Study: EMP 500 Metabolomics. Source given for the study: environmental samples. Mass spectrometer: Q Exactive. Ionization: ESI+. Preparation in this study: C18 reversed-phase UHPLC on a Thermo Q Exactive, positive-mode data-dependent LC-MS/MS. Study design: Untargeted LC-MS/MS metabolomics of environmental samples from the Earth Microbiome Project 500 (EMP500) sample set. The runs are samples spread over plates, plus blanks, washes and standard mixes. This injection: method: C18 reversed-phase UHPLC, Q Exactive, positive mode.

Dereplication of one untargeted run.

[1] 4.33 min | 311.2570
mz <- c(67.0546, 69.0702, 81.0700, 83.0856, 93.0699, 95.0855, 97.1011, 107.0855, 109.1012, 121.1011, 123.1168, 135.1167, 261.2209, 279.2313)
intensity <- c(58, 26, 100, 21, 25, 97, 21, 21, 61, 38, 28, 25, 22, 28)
Composition C19H35O3+; not identified further. Class: Fatty Acyls. (p = 1.00).
Fragment ions: 67.0546 C5H7+ | 69.0702 C5H9+ | 81.0700 C6H9+ | 83.0856 C6H11+ | 93.0699 C7H9+ | 95.0855 C7H11+ | 97.1011 C7H13+ | 107.0855 C8H11+ | 109.1012 C8H13+ | 121.1011 C9H13+ | 123.1168 C9H15+ | 135.1167 C10H15+ | 261.2209 C18H29O+ | 279.2313 C18H31O2+

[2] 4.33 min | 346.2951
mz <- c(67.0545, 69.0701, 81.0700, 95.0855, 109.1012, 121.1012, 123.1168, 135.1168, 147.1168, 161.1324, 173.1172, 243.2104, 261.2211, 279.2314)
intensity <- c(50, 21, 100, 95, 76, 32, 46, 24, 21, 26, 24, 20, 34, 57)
C19H40NO4+; most likely C19H36O4 as [M+NH4]+. No structure assigned. (p = 0.94).
Fragment ions: 67.0545 C5H7+ | 69.0701 C5H9+ | 81.0700 C6H9+ | 95.0855 C7H11+ | 109.1012 C8H13+ | 121.1012 C9H13+ | 123.1168 C9H15+ | 135.1168 C10H15+ | 147.1168 C11H15+ | 161.1324 C12H17+ | 173.1172 C9H17O3+ | 243.2104 C18H27+ | 261.2211 C18H29O+ | 279.2314 C18H31O2+

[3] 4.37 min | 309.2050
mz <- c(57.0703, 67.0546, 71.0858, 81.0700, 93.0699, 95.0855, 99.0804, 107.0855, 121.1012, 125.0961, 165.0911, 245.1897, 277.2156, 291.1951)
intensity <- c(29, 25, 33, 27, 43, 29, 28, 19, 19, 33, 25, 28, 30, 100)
Level 3: related to FA 18:3;O, with +O -H2 (+13.9793 Da). So [M+H]+ of C18H28O4. The scaffold is a hypothesis.
Fragment ions: 57.0703 C4H9+ | 67.0546 C5H7+ | 71.0858 C5H11+ | 81.0700 C6H9+ | 93.0699 C7H9+ | 95.0855 C7H11+ | 99.0804 C6H11O+ | 107.0855 C8H11+ | 121.1012 C9H13+ | 125.0961 C8H13O+ | 165.0911 C10H13O2+ | 291.1951 C18H27O3+

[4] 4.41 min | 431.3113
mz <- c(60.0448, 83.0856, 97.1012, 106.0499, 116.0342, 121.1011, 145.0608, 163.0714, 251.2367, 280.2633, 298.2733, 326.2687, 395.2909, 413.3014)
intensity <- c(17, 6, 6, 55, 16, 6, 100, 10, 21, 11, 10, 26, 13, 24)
C22H43N2O6+; most likely C22H42N2O6 as [M+H]+. No structure assigned. Class: Carboxylic acids and derivatives. (p = 0.98).
Fragment ions: 60.0448 C2H6NO+ | 83.0856 C6H11+ | 97.1012 C7H13+ | 106.0499 C3H8NO3+ | 116.0342 C4H6NO3+ | 121.1011 C9H13+ | 145.0608 C5H9N2O3+ | 163.0714 C5H11N2O4+ | 251.2367 C17H31O+ | 280.2633 C18H34NO+ | 298.2733 C18H36NO2+ | 326.2687 C19H36NO3+ | 395.2909 C22H39N2O4+ | 413.3014 C22H41N2O5+
Ranked candidates for C22H42N2O6 [M+H]+: 0.30 N-3-hydroxy-13-methyl-hexadecanoyl glycyl-serine, CC(C)CCCCCCCCCCCC(O)CC(=O)NCC(=O)NC(CO)C(=O)O | 0.03 CCCCCCCCCCCCCCC(O)CC(=O)NCC(=O)NC(CO)C(=O)O (in silico) | 0.03 CCCC(C)CCCCCCCCCC(O)CC(=O)NCC(=O)NC(CO)C(=O)O | 0.64 not listed

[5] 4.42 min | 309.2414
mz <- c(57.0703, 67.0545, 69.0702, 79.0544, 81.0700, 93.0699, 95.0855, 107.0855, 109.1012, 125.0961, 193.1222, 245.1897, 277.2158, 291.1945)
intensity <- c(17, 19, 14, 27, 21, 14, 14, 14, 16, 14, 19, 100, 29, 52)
Composition C19H33O3+; not identified further. (p = 1.00).
Fragment ions: 57.0703 C4H9+ | 67.0545 C5H7+ | 69.0702 C5H9+ | 79.0544 C6H7+ | 81.0700 C6H9+ | 93.0699 C7H9+ | 95.0855 C7H11+ | 107.0855 C8H11+ | 109.1012 C8H13+ | 125.0961 C8H13O+ | 193.1222 C12H17O2+ | 245.1897 C17H25O+ | 277.2158 C18H29O2+

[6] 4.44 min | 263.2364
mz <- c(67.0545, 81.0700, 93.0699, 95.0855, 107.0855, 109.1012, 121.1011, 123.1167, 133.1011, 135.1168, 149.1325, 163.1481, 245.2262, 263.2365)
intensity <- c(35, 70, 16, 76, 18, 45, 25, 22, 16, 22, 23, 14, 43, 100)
Composition C18H31O+; not identified further. (p = 1.00).
Fragment ions: 67.0545 C5H7+ | 81.0700 C6H9+ | 93.0699 C7H9+ | 95.0855 C7H11+ | 107.0855 C8H11+ | 109.1012 C8H13+ | 121.1011 C9H13+ | 123.1167 C9H15+ | 133.1011 C10H13+ | 135.1168 C10H15+ | 149.1325 C11H17+ | 163.1481 C12H19+ | 245.2262 C18H29+ | 263.2365 C18H31O+ precursor

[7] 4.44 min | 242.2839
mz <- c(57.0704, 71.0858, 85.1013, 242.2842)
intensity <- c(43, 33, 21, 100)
Composition C16H36N+; not identified further. Class: Organonitrogen compounds. (p = 1.00).
Fragment ions: 57.0704 C4H9+ | 71.0858 C5H11+ | 85.1013 C6H13+ | 242.2842 C16H36N+ precursor

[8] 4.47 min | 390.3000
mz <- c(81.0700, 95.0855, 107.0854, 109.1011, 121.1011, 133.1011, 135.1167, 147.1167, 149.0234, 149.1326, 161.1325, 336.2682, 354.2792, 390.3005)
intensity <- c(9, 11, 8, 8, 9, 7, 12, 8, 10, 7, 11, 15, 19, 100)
Composition C24H40NO3+; not identified further. Class: Steroids and steroid derivatives. (p = 0.99).
Fragment ions: 81.0700 C6H9+ | 95.0855 C7H11+ | 107.0854 C8H11+ | 109.1011 C8H13+ | 121.1011 C9H13+ | 133.1011 C10H13+ | 135.1167 C10H15+ | 147.1167 C11H15+ | 149.0234 C8H5O3+ | 149.1326 C11H17+ | 161.1325 C12H17+ | 336.2682 C24H34N+ | 354.2792 C24H36NO+ | 390.3005 C24H40NO3+ precursor

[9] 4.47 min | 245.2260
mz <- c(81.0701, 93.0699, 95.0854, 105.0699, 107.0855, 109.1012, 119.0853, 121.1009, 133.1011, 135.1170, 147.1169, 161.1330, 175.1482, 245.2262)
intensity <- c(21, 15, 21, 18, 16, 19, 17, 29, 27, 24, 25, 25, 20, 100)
Composition C18H29+; not identified further. (p = 1.00) Possibly an in-source product of 6.
Fragment ions: 81.0701 C6H9+ | 93.0699 C7H9+ | 95.0854 C7H11+ | 105.0699 C8H9+ | 107.0855 C8H11+ | 109.1012 C8H13+ | 119.0853 C9H11+ | 121.1009 C9H13+ | 133.1011 C10H13+ | 135.1170 C10H15+ | 147.1169 C11H15+ | 161.1330 C12H17+ | 175.1482 C13H19+ | 245.2262 C18H29+ precursor

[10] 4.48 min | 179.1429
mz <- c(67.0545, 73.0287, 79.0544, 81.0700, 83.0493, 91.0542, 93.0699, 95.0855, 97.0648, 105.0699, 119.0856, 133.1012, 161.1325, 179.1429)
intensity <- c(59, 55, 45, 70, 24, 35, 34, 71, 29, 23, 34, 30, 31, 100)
Composition C12H19O+; not identified further. (p = 1.00).
Fragment ions: 67.0545 C5H7+ | 79.0544 C6H7+ | 81.0700 C6H9+ | 83.0493 C5H7O+ | 91.0542 C7H7+ | 93.0699 C7H9+ | 95.0855 C7H11+ | 97.0648 C6H9O+ | 105.0699 C8H9+ | 119.0856 C9H11+ | 133.1012 C10H13+ | 161.1325 C12H17+ | 179.1429 C12H19O+ precursor

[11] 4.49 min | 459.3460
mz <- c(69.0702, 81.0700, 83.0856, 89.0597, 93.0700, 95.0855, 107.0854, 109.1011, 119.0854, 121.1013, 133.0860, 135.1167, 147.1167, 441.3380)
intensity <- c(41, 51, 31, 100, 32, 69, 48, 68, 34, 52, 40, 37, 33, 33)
C29H47O4+; most likely C29H46O4 as [M+H]+. No structure assigned. (p = 0.94).
Fragment ions: 69.0702 C5H9+ | 81.0700 C6H9+ | 83.0856 C6H11+ | 93.0700 C7H9+ | 95.0855 C7H11+ | 107.0854 C8H11+ | 109.1011 C8H13+ | 119.0854 C9H11+ | 121.1013 C9H13+ | 135.1167 C10H15+ | 147.1167 C11H15+ | 441.3380 C29H45O3+

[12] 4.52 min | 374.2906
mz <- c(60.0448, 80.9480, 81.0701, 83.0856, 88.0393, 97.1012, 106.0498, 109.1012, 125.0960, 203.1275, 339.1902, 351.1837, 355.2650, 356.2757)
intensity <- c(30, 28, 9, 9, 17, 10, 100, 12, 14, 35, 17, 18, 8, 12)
C20H40NO5+; most likely C20H39NO5 as [M+H]+. No structure assigned. (p = 0.93).
Fragment ions: 60.0448 C2H6NO+ | 81.0701 C6H9+ | 83.0856 C6H11+ | 88.0393 C3H6NO2+ | 97.1012 C7H13+ | 106.0498 C3H8NO3+ | 109.1012 C8H13+ | 125.0960 C8H13O+ | 203.1275 C10H19O4+
Ranked candidates for C20H39NO5 [M+H]+: 0.13 CCCCCCCCCCCCCCC(O)CC(=O)NC(CO)C(=O)O (in silico) | 0.87 not listed

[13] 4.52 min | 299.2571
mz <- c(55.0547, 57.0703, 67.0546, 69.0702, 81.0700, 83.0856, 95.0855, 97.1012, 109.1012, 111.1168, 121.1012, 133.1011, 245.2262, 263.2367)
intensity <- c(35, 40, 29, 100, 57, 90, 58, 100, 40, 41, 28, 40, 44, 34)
Composition C18H35O3+; not identified further. (p = 1.00).
Fragment ions: 55.0547 C4H7+ | 57.0703 C4H9+ | 67.0546 C5H7+ | 69.0702 C5H9+ | 81.0700 C6H9+ | 83.0856 C6H11+ | 95.0855 C7H11+ | 97.1012 C7H13+ | 109.1012 C8H13+ | 111.1168 C8H15+ | 121.1012 C9H13+ | 133.1011 C10H13+ | 245.2262 C18H29+ | 263.2367 C18H31O+

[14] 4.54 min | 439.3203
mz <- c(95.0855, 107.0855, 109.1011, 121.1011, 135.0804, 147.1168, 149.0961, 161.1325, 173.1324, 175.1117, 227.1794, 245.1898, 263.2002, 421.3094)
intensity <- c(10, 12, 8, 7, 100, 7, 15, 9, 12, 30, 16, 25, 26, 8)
Composition C29H43O3+; not identified further. (p = 1.00).
Fragment ions: 95.0855 C7H11+ | 107.0855 C8H11+ | 109.1011 C8H13+ | 121.1011 C9H13+ | 135.0804 C9H11O+ | 147.1168 C11H15+ | 149.0961 C10H13O+ | 161.1325 C12H17+ | 173.1324 C13H17+ | 175.1117 C12H15O+ | 227.1794 C17H23+ | 245.1898 C17H25O+ | 263.2002 C17H27O2+ | 421.3094 C29H41O2+

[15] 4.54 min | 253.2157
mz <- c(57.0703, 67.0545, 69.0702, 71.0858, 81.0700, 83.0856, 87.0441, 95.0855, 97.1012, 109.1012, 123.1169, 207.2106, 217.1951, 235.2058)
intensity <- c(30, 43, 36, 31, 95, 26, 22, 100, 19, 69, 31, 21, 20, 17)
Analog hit: 8-hydroxy-8-(3-octyloxiran-2-yl)octanoic acid | CCCCCCCCC1OC1C(O)CCCCCCC(=O)O | [M+H-2H2O]+ | delta -26.0157 | -C2H2. Ion formula C16H29O2+. The link is tentative.
Fragment ions: 57.0703 C4H9+ | 67.0545 C5H7+ | 69.0702 C5H9+ | 71.0858 C5H11+ | 81.0700 C6H9+ | 83.0856 C6H11+ | 95.0855 C7H11+ | 97.1012 C7H13+ | 109.1012 C8H13+ | 123.1169 C9H15+ | 207.2106 C15H27+ | 217.1951 C16H25+ | 235.2058 C16H27O+

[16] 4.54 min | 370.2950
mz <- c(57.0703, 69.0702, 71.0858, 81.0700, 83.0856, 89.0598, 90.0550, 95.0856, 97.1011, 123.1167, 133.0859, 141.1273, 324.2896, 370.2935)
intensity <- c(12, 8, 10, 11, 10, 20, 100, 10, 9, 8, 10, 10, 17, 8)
Composition C21H40NO4+; not identified further. Class: Carboxylic acids and derivatives. (p = 1.00).
Fragment ions: 57.0703 C4H9+ | 69.0702 C5H9+ | 71.0858 C5H11+ | 81.0700 C6H9+ | 83.0856 C6H11+ | 90.0550 C3H8NO2+ | 95.0856 C7H11+ | 97.1011 C7H13+ | 123.1167 C9H15+ | 141.1273 C9H17O+ | 324.2896 C20H38NO2+ | 370.2935 C21H40NO4+ precursor

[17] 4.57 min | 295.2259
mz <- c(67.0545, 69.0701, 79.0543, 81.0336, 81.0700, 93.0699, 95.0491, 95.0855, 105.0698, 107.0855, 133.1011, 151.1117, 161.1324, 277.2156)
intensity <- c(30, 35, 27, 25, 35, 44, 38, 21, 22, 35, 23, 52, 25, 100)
Composition C18H31O3+; not identified further. (p = 1.00).
Fragment ions: 67.0545 C5H7+ | 69.0701 C5H9+ | 79.0543 C6H7+ | 81.0336 C5H5O+ | 81.0700 C6H9+ | 93.0699 C7H9+ | 95.0491 C6H7O+ | 95.0855 C7H11+ | 105.0698 C8H9+ | 107.0855 C8H11+ | 133.1011 C10H13+ | 151.1117 C10H15O+ | 161.1324 C12H17+ | 277.2156 C18H29O2+

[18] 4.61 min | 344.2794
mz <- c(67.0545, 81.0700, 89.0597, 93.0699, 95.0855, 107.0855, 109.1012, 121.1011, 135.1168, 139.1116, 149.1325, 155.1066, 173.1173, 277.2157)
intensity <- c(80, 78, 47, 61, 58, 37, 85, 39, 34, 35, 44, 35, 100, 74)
Composition C19H38NO4+; not identified further. Class: Fatty Acyls. (p = 1.00).
Fragment ions: 67.0545 C5H7+ | 81.0700 C6H9+ | 93.0699 C7H9+ | 95.0855 C7H11+ | 107.0855 C8H11+ | 109.1012 C8H13+ | 121.1011 C9H13+ | 135.1168 C10H15+ | 139.1116 C9H15O+ | 149.1325 C11H17+ | 155.1066 C9H15O2+ | 173.1173 C9H17O3+ | 277.2157 C18H29O2+

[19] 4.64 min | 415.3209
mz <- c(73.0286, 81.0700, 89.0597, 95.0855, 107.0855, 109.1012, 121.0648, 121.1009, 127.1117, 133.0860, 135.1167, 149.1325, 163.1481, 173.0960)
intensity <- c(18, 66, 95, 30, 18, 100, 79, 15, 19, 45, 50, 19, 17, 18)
C27H43O3+; most likely C27H42O3 as [M+H]+. No structure assigned. Class: Steroids and steroid derivatives. (p = 0.90).
Fragment ions: 73.0286 C3H5O2+ | 81.0700 C6H9+ | 95.0855 C7H11+ | 107.0855 C8H11+ | 109.1012 C8H13+ | 121.0648 C8H9O+ | 121.1009 C9H13+ | 127.1117 C8H15O+ | 135.1167 C10H15+ | 149.1325 C11H17+ | 163.1481 C12H19+ | 173.0960 C12H13O+

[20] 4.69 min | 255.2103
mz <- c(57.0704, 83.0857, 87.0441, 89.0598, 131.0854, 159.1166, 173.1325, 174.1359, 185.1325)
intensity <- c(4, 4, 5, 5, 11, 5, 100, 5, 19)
Composition C19H27+; not identified further. (p = 1.00).
Fragment ions: 57.0704 C4H9+ | 83.0857 C6H11+ | 131.0854 C10H11+ | 159.1166 C12H15+ | 173.1325 C13H17+ | 185.1325 C14H17+
Ranked candidates: 0.38 18-Norabieta-8,11,13-trien-4-ol, CC(C)c1ccc2c(c1)CCC1C(C)(O)CCCC21C as [M+H-H2O]+ | 0.17 C=C1CCCC2(C)c3ccc(C(C)C)cc3CCC12 as [M+H]+ | 0.04 CC1=CCC2(C)c3ccc(C(C)C)cc3CCC2C1 as [M+H]+ | 0.41 not listed

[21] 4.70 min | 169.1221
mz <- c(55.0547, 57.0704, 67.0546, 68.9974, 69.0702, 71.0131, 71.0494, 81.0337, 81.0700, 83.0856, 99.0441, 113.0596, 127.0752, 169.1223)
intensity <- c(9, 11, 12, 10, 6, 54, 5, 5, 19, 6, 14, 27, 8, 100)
Composition C10H17O2+; not identified further. (p = 1.00).
Fragment ions: 55.0547 C4H7+ | 57.0704 C4H9+ | 67.0546 C5H7+ | 68.9974 C3HO2+ | 69.0702 C5H9+ | 71.0131 C3H3O2+ | 71.0494 C4H7O+ | 81.0337 C5H5O+ | 81.0700 C6H9+ | 83.0856 C6H11+ | 99.0441 C5H7O2+ | 113.0596 C6H9O2+ | 127.0752 C7H11O2+ | 169.1223 C10H17O2+ precursor

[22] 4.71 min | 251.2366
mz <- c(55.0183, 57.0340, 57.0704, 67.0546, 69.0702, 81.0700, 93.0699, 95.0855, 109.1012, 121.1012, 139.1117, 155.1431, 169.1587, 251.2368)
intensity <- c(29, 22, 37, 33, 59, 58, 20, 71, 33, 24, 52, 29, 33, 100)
Composition C17H31O+; not identified further. (p = 1.00).
Fragment ions: 55.0183 C3H3O+ | 57.0340 C3H5O+ | 57.0704 C4H9+ | 67.0546 C5H7+ | 69.0702 C5H9+ | 81.0700 C6H9+ | 93.0699 C7H9+ | 95.0855 C7H11+ | 109.1012 C8H13+ | 121.1012 C9H13+ | 139.1117 C9H15O+ | 155.1431 C10H19O+ | 169.1587 C11H21O+ | 251.2368 C17H31O+ precursor

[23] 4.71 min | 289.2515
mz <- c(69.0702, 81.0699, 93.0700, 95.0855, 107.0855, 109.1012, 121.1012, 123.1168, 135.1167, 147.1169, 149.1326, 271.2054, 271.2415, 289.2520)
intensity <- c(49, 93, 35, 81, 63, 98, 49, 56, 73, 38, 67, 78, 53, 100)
Composition C20H33O+; not identified further. (p = 1.00).
Fragment ions: 69.0702 C5H9+ | 81.0699 C6H9+ | 93.0700 C7H9+ | 95.0855 C7H11+ | 107.0855 C8H11+ | 109.1012 C8H13+ | 121.1012 C9H13+ | 123.1168 C9H15+ | 135.1167 C10H15+ | 147.1169 C11H15+ | 149.1326 C11H17+ | 271.2415 C20H31+ | 289.2520 C20H33O+ precursor

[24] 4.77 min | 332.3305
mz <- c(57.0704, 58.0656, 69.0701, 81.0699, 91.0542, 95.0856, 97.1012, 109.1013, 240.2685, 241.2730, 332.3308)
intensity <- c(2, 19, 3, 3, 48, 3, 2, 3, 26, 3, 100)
[M]+ of C23H42N: Benzyl-dimethyl-tetradecylammonium, CCCCCCCCCCCCCC[N+](C)(C)Cc1ccccc1, or an isomer much like it. Class: Benzene and substituted derivatives. (p = 0.94).
Fragment ions: 57.0704 C4H9+ | 58.0656 C3H8N+ | 69.0701 C5H9+ | 81.0699 C6H9+ | 91.0542 C7H7+ | 95.0856 C7H11+ | 97.1012 C7H13+ | 109.1013 C8H13+ | 240.2685 C16H34N+ | 332.3308 C23H42N+ precursor
Ranked candidates for C23H42N [M]+: 0.94 Benzyl-dimethyl-tetradecylammonium, CCCCCCCCCCCCCC[N+](C)(C)Cc1ccccc1 | 0.06 not listed

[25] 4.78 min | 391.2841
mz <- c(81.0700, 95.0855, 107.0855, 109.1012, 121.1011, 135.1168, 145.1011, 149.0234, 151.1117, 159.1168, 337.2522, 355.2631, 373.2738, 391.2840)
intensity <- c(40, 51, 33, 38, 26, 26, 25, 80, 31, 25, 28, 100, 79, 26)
Composition C24H39O4+; not identified further. (p = 1.00).
Fragment ions: 81.0700 C6H9+ | 95.0855 C7H11+ | 107.0855 C8H11+ | 109.1012 C8H13+ | 121.1011 C9H13+ | 135.1168 C10H15+ | 145.1011 C11H13+ | 149.0234 C8H5O3+ | 151.1117 C10H15O+ | 159.1168 C12H15+ | 337.2522 C24H33O+ | 355.2631 C24H35O2+ | 373.2738 C24H37O3+ | 391.2840 C24H39O4+ precursor

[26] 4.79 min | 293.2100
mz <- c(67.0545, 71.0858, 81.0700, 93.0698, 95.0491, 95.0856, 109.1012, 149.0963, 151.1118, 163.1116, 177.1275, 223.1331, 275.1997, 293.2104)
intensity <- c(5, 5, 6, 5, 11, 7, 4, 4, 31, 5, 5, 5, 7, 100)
Composition C18H29O3+; not identified further. (p = 1.00).
Fragment ions: 67.0545 C5H7+ | 71.0858 C5H11+ | 81.0700 C6H9+ | 93.0698 C7H9+ | 95.0491 C6H7O+ | 95.0856 C7H11+ | 109.1012 C8H13+ | 149.0963 C10H13O+ | 151.1118 C10H15O+ | 163.1116 C11H15O+ | 177.1275 C12H17O+ | 223.1331 C13H19O3+ | 275.1997 C18H27O2+ | 293.2104 C18H29O3+ precursor

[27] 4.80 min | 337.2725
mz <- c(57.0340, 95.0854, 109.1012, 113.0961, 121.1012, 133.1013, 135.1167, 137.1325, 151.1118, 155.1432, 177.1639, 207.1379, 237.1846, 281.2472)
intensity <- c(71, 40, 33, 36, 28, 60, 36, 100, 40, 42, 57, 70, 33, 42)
Composition C21H37O3+; not identified further. (p = 0.98).
Fragment ions: 57.0340 C3H5O+ | 95.0854 C7H11+ | 109.1012 C8H13+ | 113.0961 C7H13O+ | 121.1012 C9H13+ | 133.1013 C10H13+ | 135.1167 C10H15+ | 137.1325 C10H17+ | 151.1118 C10H15O+ | 155.1432 C10H19O+ | 177.1639 C13H21+ | 207.1379 C13H19O2+ | 237.1846 C15H25O2+ | 281.2472 C18H33O2+

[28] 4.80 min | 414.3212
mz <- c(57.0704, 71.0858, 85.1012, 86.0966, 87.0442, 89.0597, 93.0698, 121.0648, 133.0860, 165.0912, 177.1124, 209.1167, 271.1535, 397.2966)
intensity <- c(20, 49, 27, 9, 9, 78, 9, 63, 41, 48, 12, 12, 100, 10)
Composition C23H44NO5+; not identified further. (p = 1.00).
Fragment ions: 57.0704 C4H9+ | 71.0858 C5H11+ | 85.1012 C6H13+ | 87.0442 C4H7O2+ | 93.0698 C7H9+ | 121.0648 C8H9O+ | 165.0912 C10H13O2+ | 209.1167 C12H17O3+ | 271.1535 C14H23O5+ | 397.2966 C23H41O5+

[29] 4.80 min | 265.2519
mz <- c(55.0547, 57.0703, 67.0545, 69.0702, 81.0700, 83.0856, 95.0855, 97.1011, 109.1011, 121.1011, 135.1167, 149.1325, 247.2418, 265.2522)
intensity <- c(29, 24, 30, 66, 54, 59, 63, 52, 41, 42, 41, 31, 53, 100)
Composition C18H33O+; not identified further. Class: Fatty Acyls. (p = 1.00).
Fragment ions: 55.0547 C4H7+ | 57.0703 C4H9+ | 67.0545 C5H7+ | 69.0702 C5H9+ | 81.0700 C6H9+ | 83.0856 C6H11+ | 95.0855 C7H11+ | 97.1011 C7H13+ | 109.1011 C8H13+ | 121.1011 C9H13+ | 135.1167 C10H15+ | 149.1325 C11H17+ | 247.2418 C18H31+ | 265.2522 C18H33O+ precursor

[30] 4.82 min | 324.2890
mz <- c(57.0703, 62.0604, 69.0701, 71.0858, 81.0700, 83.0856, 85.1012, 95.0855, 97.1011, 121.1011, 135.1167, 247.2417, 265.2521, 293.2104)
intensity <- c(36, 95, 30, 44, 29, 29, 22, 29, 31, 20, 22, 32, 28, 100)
N-acylethanolamine; NAE 18:2; C20H37NO2; [M+H]+.
Fragment ions: 57.0703 C4H9+ | 62.0604 C2H8NO+ | 69.0701 C5H9+ | 71.0858 C5H11+ | 81.0700 C6H9+ | 83.0856 C6H11+ | 85.1012 C6H13+ | 95.0855 C7H11+ | 97.1011 C7H13+ | 121.1011 C9H13+ | 135.1167 C10H15+ | 247.2417 C18H31+ | 265.2521 C18H33O+
